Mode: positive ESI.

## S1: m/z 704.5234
above 40% of base peak: [563.5148 [C33H72O4P+]]
10-40%: [81.0710; 95.0869]
below 10%: [83.0867; 109.1028; 135.1189; 294.2851]
Interpretation: The ion is C38H75NO8P+. (p = 0.91). It comes off at 9.8 min.

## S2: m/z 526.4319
above 40% of base peak: [89.0593; 133.0856; 327.2016 [C14H31O8+]]
below 10%: [177.1120; 239.1492 [C10H23O6+]; 283.1752 [C12H27O7+]]
Interpretation: Ion C27H60NO8+, likely [M+NH4]+ of C27H56O8; structure open. (p = 0.99). It comes off at 9.8 min.
Possible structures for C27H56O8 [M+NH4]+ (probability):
  0.19 CCCCCCCCCCCCCOCCOCCOCCOCCOCCOCCOCCO
  0.10 CCCCCCCCCCCC(C)OCCOCCOCCOCCOCCOCCOCCO (in silico)
  0.71 something else

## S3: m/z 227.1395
above 40% of base peak: [68.0490 [C4H6N+]; 86.0595 [C4H8NO+]; 86.0959 [C5H12N+]]
10-40%: [114.0544 [C5H8NO2+]; 227.1384 [C11H19N2O3+ (precursor)]]
below 10%: [69.0694 [C5H9+]; 70.0647 [C4H8N+]; 72.0439 [C3H6NO+]; 114.0908 [C6H12NO+]; 136.1115 [C9H14N+]; 153.1380 [C9H17N2+]; 181.1328 [C10H17N2O+]]
Interpretation: Level 3: C11H18N2O3 | [M+H]+ | cyclo(L-Leu-L-4-Hyp) or isomer | C12CC(O)CN1C(=O)C(CC(C)C)NC2=O. It comes off at 9.6 min.

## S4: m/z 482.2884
above 40% of base peak: [89.0593 [C4H9O2+]; 341.2687 [C20H37O4+]]
10-40%: [81.0695 [C6H9+]; 95.0851 [C7H11+]; 109.1008 [C8H13+]; 133.0855 [C6H13O3+]; 283.1755]
below 10%: [69.0695 [C5H9+]; 75.0438 [C3H7O2+]; 83.0852 [C6H11+]; 157.1223 [C9H17O2+]; 177.1120 [C8H17O4+]; 183.1739 [C12H23O+]; 239.1498]
Interpretation: The ion is C22H45NO8P+. (p = 1.00). It comes off at 9.4 min.

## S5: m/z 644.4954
above 40% of base peak: [89.0596 [C4H9O2+]; 133.0860 [C6H13O3+]]
10-40%: [177.1125 [C8H17O4+]; 459.2820]
below 10%: [87.0439 [C4H7O2+]; 415.2566]
Interpretation: Ion C32H70NO11+, likely [M+NH4]+ of C32H66O11; structure open. Likely class: Organooxygen compounds. (p = 0.90). It comes off at 9.9 min.
Possible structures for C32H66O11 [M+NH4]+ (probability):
  0.37 CCCCCCCCCCCCOCCOCCOCCOCCOCCOCCOCCOCCOCCOCCO
  0.06 CC(C)CC(C)CC(CC(C)C)OCCOCCOCCOCCOCCOCCOCCOCCOCCOCCO
  0.04 CCCCCCCCCCC(C)OCCOCCOCCOCCOCCOCCOCCOCCOCCOCCO (in silico)
  0.53 something else

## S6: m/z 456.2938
above 40% of base peak: [456.2931 [C22H43NNaO7+ (precursor)]]
10-40%: [336.2504 [C18H35NNaO3+]; 438.2830 [C22H41NNaO6+]]
below 10%: [71.0854 [C5H11+]; 89.0594 [C4H9O2+]; 108.9252; 133.0313; 133.0855 [C6H13O3+]; 143.0322 [C4H8NaO4+]; 226.0694 [C8H13NNaO5+]]
Interpretation: Ion C22H43NNaO7+, likely [M+Na]+ of C22H43NO7; structure open. (p = 0.97). It comes off at 9.7 min.

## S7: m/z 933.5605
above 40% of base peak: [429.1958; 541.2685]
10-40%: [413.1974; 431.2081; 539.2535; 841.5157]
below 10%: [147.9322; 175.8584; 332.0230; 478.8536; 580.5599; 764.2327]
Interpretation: No confident match or formula. It comes off at 9.6 min.

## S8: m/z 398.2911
above 40% of base peak: [144.0656 [C6H10NO3+]]
10-40%: [96.0443 [C5H6NO+]; 126.0549 [C6H8NO2+]]
below 10%: [71.0490 [C4H7O+]; 98.0599 [C5H8NO+]; 99.0438 [C5H7O2+]; 109.0283 [C6H5O2+]; 350.2709]
Interpretation: The ion is C22H40NO5+. (p = 0.99). It comes off at 9.6 min.

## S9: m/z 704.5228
above 40% of base peak: [563.5148 [C33H72O4P+]]
10-40%: [81.0710; 95.0869]
below 10%: [83.0867; 97.1026; 109.1028; 135.1189; 294.2849]
Interpretation: The ion is C38H75NO8P+. (p = 0.91). It comes off at 9.8 min.

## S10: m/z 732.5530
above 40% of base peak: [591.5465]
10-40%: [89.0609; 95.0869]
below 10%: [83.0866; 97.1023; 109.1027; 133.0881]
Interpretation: No annotation. It comes off at 9.4 min.

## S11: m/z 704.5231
above 40% of base peak: [563.5146 [C33H72O4P+]]
10-40%: [81.0710; 95.0869]
below 10%: [83.0867; 97.1026; 109.1028; 121.1030; 135.1189; 294.2852]
Interpretation: The ion is C38H75NO8P+. Likely class: Glycerophospholipids. (p = 0.91). It comes off at 9.6 min.

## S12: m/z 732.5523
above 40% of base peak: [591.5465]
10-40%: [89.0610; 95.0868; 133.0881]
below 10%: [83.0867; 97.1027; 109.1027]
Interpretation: No confident match or formula. It comes off at 9.8 min.

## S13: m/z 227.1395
above 40% of base peak: [68.0492 [C4H6N+]; 86.0598 [C4H8NO+]; 86.0961 [C5H12N+]]
10-40%: [114.0547 [C5H8NO2+]; 227.1393 [C11H19N2O3+ (precursor)]]
below 10%: [69.0696 [C5H9+]; 70.0649 [C4H8N+]; 72.0441 [C3H6NO+]; 114.0910 [C6H12NO+]; 136.1119 [C9H14N+]; 153.1384 [C9H17N2+]; 181.1336 [C10H17N2O+]]
Interpretation: [M+H]+ of cyclo(L-Leu-L-4-Hyp) (C11H18N2O3); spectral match. CC(C)CC1NC(=O)C2CC(O)CN2C1=O No standard was run, so an isomer is possible. It comes off at 9.8 min.

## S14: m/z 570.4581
above 40% of base peak: [89.0593 [C4H9O2+]; 133.0855 [C6H13O3+]]
10-40%: [177.1118 [C8H17O4+]; 371.2278 [C16H35O9+]]
below 10%: [87.0436 [C4H7O2+]; 327.2016 [C14H31O8+]]
Interpretation: Ion C29H64NO9+, likely [M+NH4]+ of C29H60O9; structure open. (p = 0.96). It comes off at 9.7 min.
Possible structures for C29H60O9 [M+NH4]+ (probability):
  0.26 CCCCCCCCCCCC(C)OCCOCCOCCOCCOCCOCCOCCOCCO
  0.14 CCCCCCCCCCCCCOCCOCCOCCOCCOCCOCCOCCOCCO
  0.04 CCCCCCCCCCC(CC)OCCOCCOCCOCCOCCOCCOCCOCCO (in silico)
  0.03 CCCCCCC(CCCCCC)OCCOCCOCCOCCOCCOCCOCCOCCO (in silico)
  0.53 something else

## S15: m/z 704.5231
above 40% of base peak: [563.5149 [C33H72O4P+]]
10-40%: [81.0710; 95.0869]
below 10%: [83.0867; 109.1028; 135.1189]
Interpretation: The ion is C38H75NO8P+. (p = 0.91). It comes off at 9.7 min.

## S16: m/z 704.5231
above 40% of base peak: [563.5157 [C33H72O4P+]]
10-40%: [81.0711; 95.0870]
below 10%: [83.0868; 109.1030; 121.1032; 135.1191]
Interpretation: The ion is C38H75NO8P+. (p = 0.91). It comes off at 9.4 min.

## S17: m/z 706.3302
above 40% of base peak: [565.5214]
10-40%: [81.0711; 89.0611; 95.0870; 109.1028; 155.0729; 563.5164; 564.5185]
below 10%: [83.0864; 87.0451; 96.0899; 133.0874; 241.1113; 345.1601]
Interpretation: No annotation. It comes off at 9.8 min.

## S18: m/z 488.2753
above 40% of base peak: [120.9660; 164.0082 [C2H8NNaO4P+]; 325.2738 [C20H37O3+]]
10-40%: [93.0697 [C7H9+]; 445.2327 [C20H39NaO7P+]]
below 10%: [69.0698 [C5H9+]; 81.0698 [C6H9+]; 83.0855 [C6H11+]; 95.0855 [C7H11+]; 107.0850 [C8H11+]; 135.1164 [C10H15+]; 195.0034 [C3H9NaO6P+]; 432.1717; 488.2823]
Interpretation: Ion C22H44NNaO7P+, likely [M+Na]+ of C22H44NO7P; structure open. (p = 0.97). It comes off at 10.0 min.

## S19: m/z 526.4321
above 40% of base peak: [89.0593; 133.0856; 327.2017 [C14H31O8+]]
10-40%: [177.1120]
below 10%: [239.1487 [C10H23O6+]; 283.1749 [C12H27O7+]]
Interpretation: Ion C27H60NO8+, likely [M+NH4]+ of C27H56O8; structure open. (p = 0.99). It comes off at 9.9 min.
Possible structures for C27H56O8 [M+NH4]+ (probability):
  0.19 CCCCCCCCCCCCCOCCOCCOCCOCCOCCOCCOCCO
  0.10 CCCCCCCCCCCC(C)OCCOCCOCCOCCOCCOCCOCCO (in silico)
  0.71 something else

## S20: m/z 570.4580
above 40% of base peak: [89.0593 [C4H9O2+]; 133.0856 [C6H13O3+]; 371.2279 [C16H35O9+]]
10-40%: [177.1118 [C8H17O4+]]
below 10%: [87.0437 [C4H7O2+]; 183.1746 [C12H23O+]; 283.1754 [C12H27O7+]]
Interpretation: Ion C29H64NO9+, likely [M+NH4]+ of C29H60O9; structure open. Likely class: Organooxygen compounds. (p = 0.96). It comes off at 9.7 min.
Possible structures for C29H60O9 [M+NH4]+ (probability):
  0.26 CCCCCCCCCCCC(C)OCCOCCOCCOCCOCCOCCOCCOCCO
  0.14 CCCCCCCCCCCCCOCCOCCOCCOCCOCCOCCOCCOCCO
  0.04 CCCCCCCCCCC(CC)OCCOCCOCCOCCOCCOCCOCCOCCO (in silico)
  0.03 CCCCCCC(CCCCCC)OCCOCCOCCOCCOCCOCCOCCOCCO (in silico)
  0.53 something else

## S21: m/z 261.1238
above 40% of base peak: [120.0809 [C8H10N+]]
10-40%: [68.0495 [C4H6N+]; 86.0601 [C4H8NO+]; 114.0551 [C5H8NO2+]]
below 10%: [70.0651 [C4H8N+]; 170.0692; 261.1252 [C14H17N2O3+ (precursor)]]
Interpretation: Ion C14H17N2O3+, likely [M+H]+ of C14H16N2O3; structure open. (p = 0.92). It comes off at 9.9 min.
Possible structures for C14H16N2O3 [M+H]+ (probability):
  0.30 cyclo(Phe-4-Hyp), O=C1C(Cc2ccccc2)N=C(O)C2CC(O)CN12
  0.27 cyclo(tyrosyl-prolyl), O=C1NC(Cc2ccc(O)cc2)C(=O)N2CCCC12
  0.09 cyclo(-L-Phe-D-6-Hyp), O=C1C(Cc2ccccc2)N=C(O)C2(O)CCCN12
  0.03 O=C1NC(Cc2ccccc2)C(=O)N2CCC(O)C12
  0.31 something else

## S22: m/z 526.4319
above 40% of base peak: [89.0593; 133.0856; 327.2015 [C14H31O8+]]
10-40%: [177.1119]
below 10%: [239.1489 [C10H23O6+]; 283.1758 [C12H27O7+]]
Interpretation: Ion C27H60NO8+, likely [M+NH4]+ of C27H56O8; structure open. (p = 0.99). It comes off at 9.9 min.
Possible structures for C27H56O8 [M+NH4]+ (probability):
  0.19 CCCCCCCCCCCCCOCCOCCOCCOCCOCCOCCOCCO
  0.10 CCCCCCCCCCCC(C)OCCOCCOCCOCCOCCOCCOCCO (in silico)
  0.71 something else

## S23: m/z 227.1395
above 40% of base peak: [68.0492 [C4H6N+]; 86.0598 [C4H8NO+]; 86.0961 [C5H12N+]]
10-40%: [114.0548 [C5H8NO2+]; 227.1394 [C11H19N2O3+ (precursor)]]
below 10%: [70.0649 [C4H8N+]; 72.0442 [C3H6NO+]; 114.0911 [C6H12NO+]; 136.1120 [C9H14N+]; 153.1386 [C9H17N2+]; 181.1338 [C10H17N2O+]]
Interpretation: C11H18N2O3, [M+H]+: cyclo(L-Leu-L-4-Hyp) or an isomer (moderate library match). C1(O)CC2C(=O)NC(CC(C)C)C(=O)N2C1. It comes off at 9.7 min.

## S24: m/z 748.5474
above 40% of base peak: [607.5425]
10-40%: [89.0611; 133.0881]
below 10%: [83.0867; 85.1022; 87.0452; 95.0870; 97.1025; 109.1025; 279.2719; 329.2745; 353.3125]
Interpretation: Unknown. It comes off at 9.9 min.

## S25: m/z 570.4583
above 40% of base peak: [89.0593 [C4H9O2+]; 133.0855 [C6H13O3+]]
10-40%: [177.1118 [C8H17O4+]; 371.2277 [C16H35O9+]]
Interpretation: Ion C29H64NO9+, likely [M+NH4]+ of C29H60O9; structure open. (p = 0.96). It comes off at 9.8 min.
Possible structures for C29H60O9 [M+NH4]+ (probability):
  0.26 CCCCCCCCCCCC(C)OCCOCCOCCOCCOCCOCCOCCOCCO
  0.14 CCCCCCCCCCCCCOCCOCCOCCOCCOCCOCCOCCOCCO
  0.04 CCCCCCCCCCC(CC)OCCOCCOCCOCCOCCOCCOCCOCCO (in silico)
  0.03 CCCCCCC(CCCCCC)OCCOCCOCCOCCOCCOCCOCCOCCO (in silico)
  0.53 something else

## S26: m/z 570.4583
above 40% of base peak: [89.0593 [C4H9O2+]; 133.0856 [C6H13O3+]; 371.2279 [C16H35O9+]]
10-40%: [177.1119 [C8H17O4+]]
below 10%: [87.0437 [C4H7O2+]; 327.2007 [C14H31O8+]]
Interpretation: Ion C29H64NO9+, likely [M+NH4]+ of C29H60O9; structure open. (p = 0.96). It comes off at 9.9 min.
Possible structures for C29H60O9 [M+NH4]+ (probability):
  0.26 CCCCCCCCCCCC(C)OCCOCCOCCOCCOCCOCCOCCOCCO
  0.14 CCCCCCCCCCCCCOCCOCCOCCOCCOCCOCCOCCOCCO
  0.04 CCCCCCCCCCC(CC)OCCOCCOCCOCCOCCOCCOCCOCCO (in silico)
  0.03 CCCCCCC(CCCCCC)OCCOCCOCCOCCOCCOCCOCCOCCO (in silico)
  0.53 something else

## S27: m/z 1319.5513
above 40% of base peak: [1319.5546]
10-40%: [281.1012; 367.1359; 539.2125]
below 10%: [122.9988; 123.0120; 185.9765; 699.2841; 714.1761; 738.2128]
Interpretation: Unassigned. It comes off at 9.7 min.

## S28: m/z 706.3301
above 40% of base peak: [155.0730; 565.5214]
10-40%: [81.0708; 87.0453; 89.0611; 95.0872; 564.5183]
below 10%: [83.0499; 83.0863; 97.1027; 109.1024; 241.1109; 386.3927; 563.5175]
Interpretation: No confident match or formula. It comes off at 9.5 min.

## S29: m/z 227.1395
above 40% of base peak: [68.0492 [C4H6N+]; 86.0597 [C4H8NO+]; 86.0961 [C5H12N+]]
10-40%: [114.0547 [C5H8NO2+]; 227.1393 [C11H19N2O3+ (precursor)]]
below 10%: [69.0696 [C5H9+]; 70.0649 [C4H8N+]; 72.0441 [C3H6NO+]; 114.0911 [C6H12NO+]; 136.1118 [C9H14N+]; 153.1385 [C9H17N2+]; 181.1335 [C10H17N2O+]]
Interpretation: C11H18N2O3, [M+H]+: cyclo(L-Leu-L-4-Hyp) or an isomer (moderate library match). CC(C)CC1NC(=O)C2CC(O)CN2C1=O. It comes off at 9.9 min.

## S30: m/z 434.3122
above 40% of base peak: [144.0656 [C6H10NO3+]]
10-40%: [76.0392 [C2H6NO2+]; 84.0443 [C4H6NO+]; 96.0443 [C5H6NO+]; 126.0549 [C6H8NO2+]; 350.2701 [C21H36NO3+]]
below 10%: [109.0283 [C6H5O2+]; 135.1168 [C10H15+]; 323.2743; 341.2848; 416.3125]
Interpretation: Ion C22H44NO7+, likely [M+H]+ of C22H43NO7; structure open. (p = 0.97). It comes off at 9.6 min.

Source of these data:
Sample origin: Burkholderia
Mass spectrometer: Orbitrap ID-X
This injection: extract: methanol pellet extraction; method: Orbitrap ID-X LC-MS/MS; medium: 2S4G
Study: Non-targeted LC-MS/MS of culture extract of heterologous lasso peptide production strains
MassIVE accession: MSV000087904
